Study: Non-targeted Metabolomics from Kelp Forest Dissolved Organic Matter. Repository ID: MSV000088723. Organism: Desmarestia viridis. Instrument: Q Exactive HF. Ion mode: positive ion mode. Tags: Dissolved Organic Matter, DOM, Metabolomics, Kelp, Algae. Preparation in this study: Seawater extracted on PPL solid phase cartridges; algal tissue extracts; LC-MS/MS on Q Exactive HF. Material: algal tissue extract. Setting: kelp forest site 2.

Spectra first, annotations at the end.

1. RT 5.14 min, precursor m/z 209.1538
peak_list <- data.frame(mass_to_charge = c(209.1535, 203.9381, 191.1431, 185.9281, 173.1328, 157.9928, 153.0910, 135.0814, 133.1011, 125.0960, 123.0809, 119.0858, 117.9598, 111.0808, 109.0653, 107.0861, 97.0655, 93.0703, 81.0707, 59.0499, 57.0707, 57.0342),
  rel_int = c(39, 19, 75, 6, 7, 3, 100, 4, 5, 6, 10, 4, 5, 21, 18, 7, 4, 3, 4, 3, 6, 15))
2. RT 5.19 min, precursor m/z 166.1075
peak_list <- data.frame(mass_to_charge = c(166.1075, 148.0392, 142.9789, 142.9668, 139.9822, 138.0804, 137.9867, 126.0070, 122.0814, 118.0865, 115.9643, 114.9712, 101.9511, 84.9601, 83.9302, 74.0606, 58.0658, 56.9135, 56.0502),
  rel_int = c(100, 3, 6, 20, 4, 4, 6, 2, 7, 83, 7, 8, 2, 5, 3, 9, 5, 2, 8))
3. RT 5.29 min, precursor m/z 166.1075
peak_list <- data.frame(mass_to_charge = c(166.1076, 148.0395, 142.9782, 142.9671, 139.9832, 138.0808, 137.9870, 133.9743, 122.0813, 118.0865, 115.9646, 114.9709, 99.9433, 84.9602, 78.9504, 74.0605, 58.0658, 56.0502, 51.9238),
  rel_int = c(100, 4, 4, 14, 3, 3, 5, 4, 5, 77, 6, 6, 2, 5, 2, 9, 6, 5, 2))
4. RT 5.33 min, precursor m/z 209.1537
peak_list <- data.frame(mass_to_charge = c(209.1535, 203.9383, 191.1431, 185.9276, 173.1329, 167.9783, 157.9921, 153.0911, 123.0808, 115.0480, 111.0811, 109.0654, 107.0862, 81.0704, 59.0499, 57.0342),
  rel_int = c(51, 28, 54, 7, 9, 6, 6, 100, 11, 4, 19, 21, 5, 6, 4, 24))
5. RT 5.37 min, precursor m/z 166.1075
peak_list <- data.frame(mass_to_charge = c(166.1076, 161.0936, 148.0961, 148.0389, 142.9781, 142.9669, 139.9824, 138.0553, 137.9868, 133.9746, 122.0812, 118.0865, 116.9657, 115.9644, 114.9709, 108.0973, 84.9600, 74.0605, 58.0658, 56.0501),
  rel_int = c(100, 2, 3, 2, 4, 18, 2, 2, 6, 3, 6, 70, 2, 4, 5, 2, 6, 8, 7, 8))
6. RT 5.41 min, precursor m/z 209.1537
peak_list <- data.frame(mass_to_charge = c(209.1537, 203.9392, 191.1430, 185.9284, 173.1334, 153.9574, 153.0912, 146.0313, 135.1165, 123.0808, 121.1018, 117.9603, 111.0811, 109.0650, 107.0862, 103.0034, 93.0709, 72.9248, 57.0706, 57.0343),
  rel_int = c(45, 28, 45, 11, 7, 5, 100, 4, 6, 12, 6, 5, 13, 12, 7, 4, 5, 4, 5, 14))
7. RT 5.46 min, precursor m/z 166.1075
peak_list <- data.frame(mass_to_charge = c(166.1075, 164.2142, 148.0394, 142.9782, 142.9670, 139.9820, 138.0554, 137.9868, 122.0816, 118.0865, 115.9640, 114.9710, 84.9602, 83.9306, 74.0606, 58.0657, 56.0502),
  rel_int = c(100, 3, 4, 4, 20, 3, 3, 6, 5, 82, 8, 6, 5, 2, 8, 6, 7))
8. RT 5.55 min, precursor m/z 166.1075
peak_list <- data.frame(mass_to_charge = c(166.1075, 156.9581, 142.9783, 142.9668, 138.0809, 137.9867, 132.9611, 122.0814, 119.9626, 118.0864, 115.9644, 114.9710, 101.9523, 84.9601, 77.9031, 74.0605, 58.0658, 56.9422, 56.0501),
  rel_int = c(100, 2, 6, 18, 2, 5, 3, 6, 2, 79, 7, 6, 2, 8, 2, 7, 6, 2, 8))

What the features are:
1 (209.1538): Ion C13H21O2+, likely [M+H]+ of C13H20O2; structure open.
Peak assignments: 209.1535 C13H21O2+ precursor; 191.1431 C13H19O+; 173.1328 C13H17+; 153.0910 C9H13O2+; 133.1011 C10H13+; 125.0960 C8H13O+; 123.0809 C8H11O+; 111.0808 C7H11O+; 109.0653 C7H9O+; 107.0861 C8H11+; 97.0655 C6H9O+; 57.0707 C4H9+; 57.0342 C3H5O+
Chance of each structure for C13H20O2 [M+H]+: hydroxy-beta-ionone, CC(=O)C=CC1=C(C)CC(O)CC1(C)C, p=15%; something else, p=85%
2 (166.1075): Composition C6H16NO4+; not identified further.
Peak assignments: 166.1075 C6H16NO4+ precursor; 122.0814 C4H12NO3+; 118.0865 C5H12NO2+; 74.0606 C3H8NO+; 58.0658 C3H8N+; 56.0502 C3H6N+
Chance of each structure for C6H15NO4 [M+H]+: 2-hydroxy-N,N-bis(2-hydroxyethyl)ethanamine oxide, [O-][N+](CCO)(CCO)CCO, p=45%; something else, p=55%
3 (166.1075): Composition C6H16NO4+; not identified further.
Peak assignments: 166.1076 C6H16NO4+ precursor; 122.0813 C4H12NO3+; 118.0865 C5H12NO2+; 74.0605 C3H8NO+; 58.0658 C3H8N+; 56.0502 C3H6N+
Chance of each structure for C6H15NO4 [M+H]+: 2-hydroxy-N,N-bis(2-hydroxyethyl)ethanamine oxide, [O-][N+](CCO)(CCO)CCO, p=45%; something else, p=55%
4 (209.1537): Ion C13H21O2+, likely [M+H]+ of C13H20O2; structure open.
Peak assignments: 209.1535 C13H21O2+ precursor; 191.1431 C13H19O+; 173.1329 C13H17+; 153.0911 C9H13O2+; 123.0808 C8H11O+; 111.0811 C7H11O+; 109.0654 C7H9O+; 107.0862 C8H11+; 81.0704 C6H9+; 59.0499 C3H7O+; 57.0342 C3H5O+
Chance of each structure for C13H20O2 [M+H]+: hydroxy-beta-ionone, CC(=O)C=CC1=C(C)CC(O)CC1(C)C, p=7%; 1-(2,6,6-trimethylcyclohex-2-en-1-yl)butane-1,2-dione, CCC(=O)C(=O)C1C(C)=CCCC1(C)C, p=5%; something else, p=88%
5 (166.1075): Composition C6H16NO4+; not identified further.
Peak assignments: 166.1076 C6H16NO4+ precursor; 122.0812 C4H12NO3+; 118.0865 C5H12NO2+; 74.0605 C3H8NO+; 58.0658 C3H8N+; 56.0501 C3H6N+
Chance of each structure for C6H15NO4 [M+H]+: 2-hydroxy-N,N-bis(2-hydroxyethyl)ethanamine oxide, [O-][N+](CCO)(CCO)CCO, p=45%; something else, p=55%
6 (209.1537): Ion C13H21O2+, likely [M+H]+ of C13H20O2; structure open.
Peak assignments: 209.1537 C13H21O2+ precursor; 191.1430 C13H19O+; 173.1334 C13H17+; 153.0912 C9H13O2+; 135.1165 C10H15+; 123.0808 C8H11O+; 121.1018 C9H13+; 111.0811 C7H11O+; 109.0650 C7H9O+; 107.0862 C8H11+; 93.0709 C7H9+; 57.0706 C4H9+; 57.0343 C3H5O+
7 (166.1075): Composition C6H16NO4+; not identified further.
Peak assignments: 166.1075 C6H16NO4+ precursor; 122.0816 C4H12NO3+; 118.0865 C5H12NO2+; 74.0606 C3H8NO+; 58.0657 C3H8N+; 56.0502 C3H6N+
Chance of each structure for C6H15NO4 [M+H]+: 2-hydroxy-N,N-bis(2-hydroxyethyl)ethanamine oxide, [O-][N+](CCO)(CCO)CCO, p=45%; something else, p=55%
8 (166.1075): Composition C6H16NO4+; not identified further.
Peak assignments: 166.1075 C6H16NO4+ precursor; 122.0814 C4H12NO3+; 118.0864 C5H12NO2+; 74.0605 C3H8NO+; 58.0658 C3H8N+; 56.0501 C3H6N+
Chance of each structure for C6H15NO4 [M+H]+: 2-hydroxy-N,N-bis(2-hydroxyethyl)ethanamine oxide, [O-][N+](CCO)(CCO)CCO, p=45%; something else, p=55%
